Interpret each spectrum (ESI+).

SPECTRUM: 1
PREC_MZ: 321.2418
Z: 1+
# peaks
67.0545, int 0.028
69.0702, int 0.035 <C5H9+>
81.0701, int 0.045 <C6H9+>
93.0699, int 0.031 <C7H9+>
95.0855, int 0.054 <C7H11+>
107.0854, int 0.032 <C8H11+>
109.0648, int 0.038 <C7H9O+>
119.0855, int 0.039 <C9H11+>
121.1011, int 0.038 <C9H13+>
123.0804, int 0.138 <C8H11O+>
139.1118, int 0.025
151.1118, int 0.723 <C10H15O+>
152.1151, int 0.042
165.1275, int 0.030 <C11H17O+>
179.1430, int 0.268 <C12H19O+>
265.1793, int 0.108 <C16H25O3+ (C4H8 lost)>
303.2306, int 0.069 <C20H31O2+ (H2O lost)>
321.2421, int 1.000 <C20H33O3+ (precursor)>
//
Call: Ion formula C20H33O3+; adduct and structure open. (p = 1.00). Retention 4.4 min.

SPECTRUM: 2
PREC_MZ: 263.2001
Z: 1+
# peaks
67.0546, int 0.315 <C5H7+>
69.0701, int 0.399 <C5H9+>
79.0544, int 0.598 <C6H7+>
81.0701, int 0.537 <C6H9+>
91.0542, int 0.432 <C7H7+>
93.0700, int 1.000 <C7H9+>
95.0855, int 0.387 <C7H11+>
105.0702, int 0.423 <C8H9+>
107.0856, int 0.653 <C8H11+>
119.0856, int 0.521 <C9H11+>
121.1013, int 0.722 <C9H13+>
133.1012, int 0.713 <C10H13+>
135.1168, int 0.684 <C10H15+>
147.1169, int 0.876 <C11H15+>
189.1640, int 0.659 <C14H21+ (C3H6O2 lost)>
213.1638, int 0.272 <C16H21+ (CH6O2 lost)>
231.1743, int 0.487 <C16H23O+ (CH4O lost)>
263.2025, int 0.812 <C17H27O2+ (precursor)>
//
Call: Ion formula C17H27O2+; adduct and structure open. (p = 1.00). Retention 4.4 min.

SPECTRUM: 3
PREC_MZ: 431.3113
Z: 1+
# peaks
59.0608, int 0.250 <C2H7N2+>
60.0448, int 0.136 <C2H6NO+>
69.0702, int 0.083 <C5H9+>
81.0701, int 0.117 <C6H9+>
83.0856, int 0.088 <C6H11+>
95.0856, int 0.092 <C7H11+>
97.0650, int 0.096 <C6H9O+>
106.0499, int 0.593 <C3H8NO3+>
116.0345, int 0.164 <C4H6NO3+>
133.0648, int 0.181 <C9H9O+>
145.0608, int 1.000 <C5H9N2O3+>
163.0720, int 0.116 <C5H11N2O4+>
251.2376, int 0.074 <C17H31O+>
280.2628, int 0.202 <C18H34NO+>
298.2731, int 0.263 <C18H36NO2+>
326.2683, int 0.374 <C19H36NO3+>
395.2918, int 0.115 <C22H39N2O4+ (2 H2O lost)>
413.3008, int 0.262 <C22H41N2O5+ (H2O lost)>
//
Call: C22H43N2O6+; most likely C22H42N2O6 as [M+H]+. No structure assigned. Class: Carboxylic acids and derivatives. (p = 0.96). Retention 4.4 min.
Candidates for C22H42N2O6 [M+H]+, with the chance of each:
  0.30 N-3-hydroxy-13-methyl-hexadecanoyl glycyl-serine, CC(C)CCCCCCCCCCCC(O)CC(=O)NCC(=O)NC(CO)C(=O)O
  0.03 CCCCCCCCCCCCCCC(O)CC(=O)NCC(=O)NC(CO)C(=O)O (in silico)
  0.03 CCCC(C)CCCCCCCCCC(O)CC(=O)NCC(=O)NC(CO)C(=O)O
  0.64 something else

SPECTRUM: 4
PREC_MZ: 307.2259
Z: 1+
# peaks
69.0702, int 0.058 <C5H9+>
71.0858, int 0.100 <C5H11+>
81.0700, int 0.100 <C6H9+>
93.0699, int 0.076 <C7H9+>
95.0856, int 0.103 <C7H11+>
99.0805, int 0.068 <C6H11O+>
105.0699, int 0.064 <C8H9+>
107.0856, int 0.082 <C8H11+>
109.0648, int 0.216 <C7H9O+>
119.0855, int 0.077 <C9H11+>
147.1169, int 0.053 <C11H15+>
163.1119, int 0.057 <C11H15O+>
165.1275, int 1.000 <C11H17O+>
177.1275, int 0.073 <C12H17O+>
251.1640, int 0.092 <C15H23O3+ (C4H8 lost)>
261.2210, int 0.116 <C18H29O+ (CH2O2 lost)>
289.2158, int 0.386 <C19H29O2+ (H2O lost)>
307.2262, int 0.778 <C19H31O3+ (precursor)>
//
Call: Ion formula C19H31O3+; adduct and structure open. (p = 1.00). Retention 4.2 min.

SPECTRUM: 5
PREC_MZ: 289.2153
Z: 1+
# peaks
79.0544, int 0.200 <C6H7+>
81.0700, int 0.448 <C6H9+>
91.0542, int 0.304 <C7H7+>
95.0856, int 0.308 <C7H11+>
105.0699, int 0.483 <C8H9+>
119.0855, int 0.473 <C9H11+>
131.0856, int 0.343 <C10H11+>
133.1012, int 0.316 <C10H13+>
145.1013, int 0.318 <C11H13+>
147.0806, int 0.284 <C10H11O+>
159.1167, int 0.219 <C12H15+>
169.1012, int 0.268
183.1168, int 0.211
187.1118, int 0.309 <C13H15O+>
215.1796, int 0.334 <C16H23+ (C3H6O2 lost)>
239.1792, int 0.288 <C18H23+ (CH6O2 lost)>
257.1897, int 0.609 <C18H25O+ (CH4O lost)>
289.2159, int 1.000 <C19H29O2+ (precursor)>
//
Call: Ion formula C19H29O2+; adduct and structure open. (p = 1.00). Retention 4.4 min.

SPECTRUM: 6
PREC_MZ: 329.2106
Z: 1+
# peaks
67.0545, int 0.521 <C5H7+>
79.0545, int 0.363 <C6H7+>
81.0700, int 1.000 <C6H9+>
91.0543, int 0.423 <C7H7+>
93.0699, int 0.518 <C7H9+>
95.0855, int 0.446 <C7H11+>
105.0699, int 0.444 <C8H9+>
107.0855, int 0.636 <C8H11+>
109.0648, int 0.432 <C7H9O+>
109.1012, int 0.694 <C8H13+>
121.1010, int 0.380 <C9H13+>
131.0856, int 0.495 <C10H11+>
133.1011, int 0.949 <C10H13+>
149.0963, int 0.469 <C10H13O+>
151.1117, int 0.496 <C10H15O+>
275.2003, int 0.348 <C18H27O2+ (C3H2O lost)>
293.2103, int 0.491
329.2109, int 0.333 <C21H29O3+ (precursor)>
//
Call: C21H29O3+; most likely C21H28O3 as [M+H]+. No structure assigned. (p = 0.84). Retention 4.3 min.
Candidates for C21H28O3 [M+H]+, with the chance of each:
  0.08 COC(=O)C=C(C)C=CC=C(C)C=CC1=C(C)C(=O)CCC1(C)C
  0.07 Pyrethrin I, C=CC=CCC1=C(C)C(OC(=O)C2C(C=C(C)C)C2(C)C)CC1=O
  0.06 CC(C=CC1=C(C)C(=O)C(C)CC1(C)C)=CC=CC(C)=CC(=O)O
  0.79 something else

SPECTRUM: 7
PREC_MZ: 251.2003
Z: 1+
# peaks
55.0183, int 0.427 <C3H3O+>
55.0547, int 0.298 <C4H7+>
67.0545, int 0.335 <C5H7+>
69.0702, int 0.153 <C5H9+>
79.0544, int 0.158 <C6H7+>
81.0700, int 0.386 <C6H9+>
93.0699, int 0.269 <C7H9+>
95.0855, int 0.331 <C7H11+>
97.1012, int 0.230 <C7H13+>
107.0855, int 0.254 <C8H11+>
109.1012, int 0.284 <C8H13+>
121.1012, int 0.309 <C9H13+>
123.1167, int 0.153 <C9H15+>
125.0961, int 1.000 <C8H13O+>
135.1168, int 0.212 <C10H15+>
205.1950, int 0.118 <C15H25+ (CH2O2 lost)>
233.1899, int 0.123 <C16H25O+ (H2O lost)>
251.2005, int 0.258 <C16H27O2+ (precursor)>
//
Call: Ion formula C16H27O2+; adduct and structure open. (p = 1.00). Retention 4.3 min.

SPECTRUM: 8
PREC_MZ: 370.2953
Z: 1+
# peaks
69.0702, int 0.034
71.0858, int 0.124 <C5H11+>
81.0700, int 0.066 <C6H9+>
95.0856, int 0.051 <C7H11+>
99.0805, int 0.130 <C6H11O+>
107.0855, int 0.030
109.0649, int 0.050 <C7H9O+>
119.0856, int 0.031
165.1275, int 0.270 <C11H17O+>
177.1277, int 0.033
181.1587, int 0.089 <C12H21O+>
251.1642, int 0.048
261.2211, int 0.115 <C18H29O+>
279.2316, int 0.050 <C18H31O2+ (C3H9NO2 lost)>
289.2158, int 0.447 <C19H29O2+ (C2H11NO2 lost)>
290.2198, int 0.041
307.2262, int 1.000 <C19H31O3+ (C2H9NO lost)>
308.2294, int 0.107
//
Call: C21H40NO4+; most likely C21H36O4 as [M+NH4]+. No structure assigned. (p = 0.94). Retention 4.2 min.

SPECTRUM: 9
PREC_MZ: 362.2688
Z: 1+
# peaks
55.0184, int 0.394 <C3H3O+>
67.0545, int 0.293 <C5H7+>
69.0703, int 0.343 <C5H9+>
79.0545, int 0.330 <C6H7+>
81.0700, int 0.697 <C6H9+>
91.0540, int 0.470 <C7H7+>
93.0697, int 0.498 <C7H9+>
95.0855, int 0.368 <C7H11+>
97.0648, int 1.000 <C6H9O+>
105.0700, int 0.441 <C8H9+>
107.0856, int 0.383 <C8H11+>
117.0698, int 0.284 <C9H9+>
119.0857, int 0.418 <C9H11+>
131.0853, int 0.304 <C10H11+>
133.1013, int 0.309 <C10H13+>
137.0962, int 0.772 <C9H13O+>
149.0961, int 0.345 <C10H13O+>
169.1015, int 0.306 <C13H13+>
//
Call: Ion formula C22H36NO3+; adduct and structure open. (p = 1.00). Retention 4.4 min.

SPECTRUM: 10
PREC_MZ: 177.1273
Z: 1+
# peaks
67.0545, int 0.081 <C5H7+>
69.0702, int 0.039 <C5H9+>
79.0544, int 0.230 <C6H7+ (C6H10O lost)>
81.0700, int 0.196 <C6H9+ (C6H8O lost)>
91.0542, int 0.264 <C7H7+ (C5H10O lost)>
93.0699, int 0.150 <C7H9+ (C5H8O lost)>
95.0855, int 0.053 <C7H11+ (C5H6O lost)>
99.0804, int 0.047 <C6H11O+ (C6H6 lost)>
105.0699, int 0.050 <C8H9+ (C4H8O lost)>
107.0491, int 0.061 <C7H7O+ (C5H10 lost)>
107.0855, int 0.060 <C8H11+ (C4H6O lost)>
111.0803, int 0.073 <C7H11O+ (C5H6 lost)>
117.0699, int 0.298 <C9H9+ (C3H8O lost)>
121.0647, int 0.062 <C8H9O+ (C4H8 lost)>
131.0856, int 0.094 <C10H11+ (C2H6O lost)>
149.1325, int 0.059 <C11H17+ (CO lost)>
159.1169, int 0.063 <C12H15+ (H2O lost)>
177.1274, int 1.000 <C12H17O+ (precursor)>
//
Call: Ion formula C12H17O+; adduct and structure open. (p = 1.00). Retention 4.3 min.

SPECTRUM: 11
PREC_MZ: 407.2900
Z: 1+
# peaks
59.0608, int 1.000 <C2H7N2+>
67.0547, int 0.127 <C5H7+>
79.0544, int 0.131 <C6H7+>
81.0700, int 0.229 <C6H9+>
91.0541, int 0.139 <C7H7+>
93.0700, int 0.197 <C7H9+>
95.0492, int 0.189 <C6H7O+>
95.0854, int 0.164 <C7H11+>
100.1119, int 0.159 <C6H14N+>
105.0701, int 0.229 <C8H9+>
107.0853, int 0.126 <C8H11+>
109.1011, int 0.169 <C8H13+>
119.0855, int 0.168 <C9H11+>
133.1017, int 0.165 <C10H13+>
146.1174, int 0.270 <C7H16NO2+>
161.0962, int 0.123 <C11H13O+>
234.1856, int 0.395 <C15H24NO+>
262.1801, int 0.120 <C16H24NO2+>
//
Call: Ion formula C23H39N2O4+; adduct and structure open. This ion alone may not settle the call. (p = 0.93). Retention 4.3 min.

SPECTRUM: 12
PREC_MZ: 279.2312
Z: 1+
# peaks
67.0546, int 0.708 <C5H7+>
69.0702, int 0.094 <C5H9+>
79.0544, int 0.061 <C6H7+>
81.0700, int 1.000 <C6H9+>
83.0856, int 0.063 <C6H11+>
93.0699, int 0.086 <C7H9+>
95.0855, int 0.976 <C7H11+>
107.0855, int 0.089 <C8H11+>
109.1012, int 0.347 <C8H13+>
121.1012, int 0.099 <C9H13+>
123.1167, int 0.228 <C9H15+>
131.0854, int 0.058 <C10H11+>
135.1168, int 0.085 <C10H15+>
137.1325, int 0.169 <C10H17+>
149.1327, int 0.070 <C11H17+>
159.1168, int 0.053
173.1325, int 0.105
279.2313, int 0.232 <C18H31O2+ (precursor)>
//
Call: Ion formula C18H31O2+; adduct and structure open. (p = 1.00). Retention 4.3 min.

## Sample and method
Source given for the study: environmental samples
Acquired on: Q Exactive
Preparation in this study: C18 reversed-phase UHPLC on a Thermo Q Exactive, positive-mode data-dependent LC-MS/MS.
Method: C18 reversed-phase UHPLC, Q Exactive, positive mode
Dataset: EMP 500 Metabolomics
